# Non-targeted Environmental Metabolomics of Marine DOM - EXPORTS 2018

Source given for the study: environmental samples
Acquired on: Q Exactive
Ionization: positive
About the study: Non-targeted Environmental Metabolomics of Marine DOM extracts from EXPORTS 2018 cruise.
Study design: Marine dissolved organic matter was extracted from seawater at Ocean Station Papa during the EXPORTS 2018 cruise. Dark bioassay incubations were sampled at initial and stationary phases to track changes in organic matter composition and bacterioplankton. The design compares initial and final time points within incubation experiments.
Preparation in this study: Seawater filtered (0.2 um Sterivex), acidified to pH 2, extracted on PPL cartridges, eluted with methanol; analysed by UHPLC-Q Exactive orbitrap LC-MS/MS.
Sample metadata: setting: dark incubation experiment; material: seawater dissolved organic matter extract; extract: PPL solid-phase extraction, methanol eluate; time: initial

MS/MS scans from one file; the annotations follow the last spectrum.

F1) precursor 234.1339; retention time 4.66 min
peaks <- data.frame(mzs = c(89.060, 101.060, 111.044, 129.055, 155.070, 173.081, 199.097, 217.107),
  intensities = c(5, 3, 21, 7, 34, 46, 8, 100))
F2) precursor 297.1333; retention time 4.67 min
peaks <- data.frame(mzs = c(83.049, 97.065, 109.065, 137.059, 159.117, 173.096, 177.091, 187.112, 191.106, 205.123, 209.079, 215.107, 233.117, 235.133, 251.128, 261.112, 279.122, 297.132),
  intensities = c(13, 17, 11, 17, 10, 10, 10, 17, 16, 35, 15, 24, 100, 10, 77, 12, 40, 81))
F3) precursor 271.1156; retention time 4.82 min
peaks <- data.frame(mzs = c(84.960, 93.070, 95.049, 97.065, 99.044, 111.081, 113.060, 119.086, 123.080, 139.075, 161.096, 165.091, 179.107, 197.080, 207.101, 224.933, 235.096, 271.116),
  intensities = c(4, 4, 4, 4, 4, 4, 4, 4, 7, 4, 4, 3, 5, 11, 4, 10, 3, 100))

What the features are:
F1 (234.1339): Composition C10H20NO5+; not identified further.
Assigned peaks: m/z 89.060 C4H9O2+; m/z 111.044 C6H7O2+; m/z 129.055 C6H9O3+; m/z 155.070 C8H11O3+ (loss of C2H9NO2); m/z 173.081 C8H13O4+ (loss of C2H7NO); m/z 199.097 C10H15O4+ (loss of H2O + NH3); m/z 217.107 C10H17O5+ (loss of NH3)
F2 (297.1333): Ion C15H21O6+, likely [M+H]+ of C15H20O6; structure open.
Assigned peaks: m/z 83.049 C5H7O+; m/z 97.065 C6H9O+; m/z 109.065 C7H9O+; m/z 137.059 C8H9O2+; m/z 159.117 C12H15+; m/z 173.096 C12H13O+; m/z 177.091 C11H13O2+; m/z 187.112 C13H15O+; m/z 191.106 C12H15O2+; m/z 205.123 C13H17O2+ (loss of C2H4O4); m/z 215.107 C14H15O2+ (loss of CH6O4); m/z 233.117 C14H17O3+ (loss of CH2O2 + H2O); m/z 235.133 C14H19O3+ (loss of CH2O3); m/z 251.128 C14H19O4+ (loss of CH2O2); m/z 261.112 C15H17O4+ (loss of 2 H2O); m/z 279.122 C15H19O5+ (loss of H2O); m/z 297.132 C15H21O6+ (precursor)
F3 (271.1156): Ion C11H20NaO6+, likely [M+Na]+ of C11H20O6; structure open. Another ion of the same compound would help confirm this.
Assigned peaks: m/z 93.070 C7H9+; m/z 95.049 C6H7O+; m/z 97.065 C6H9O+; m/z 99.044 C5H7O2+; m/z 111.081 C7H11O+; m/z 113.060 C6H9O2+; m/z 119.086 C9H11+; m/z 139.075 C8H11O2+; m/z 165.091 C10H13O2+; m/z 179.107 C11H15O2+ (loss of H5NaO4); m/z 197.080 C8H14NaO4+ (loss of C3H6O2); m/z 271.116 C11H20NaO6+ (precursor)
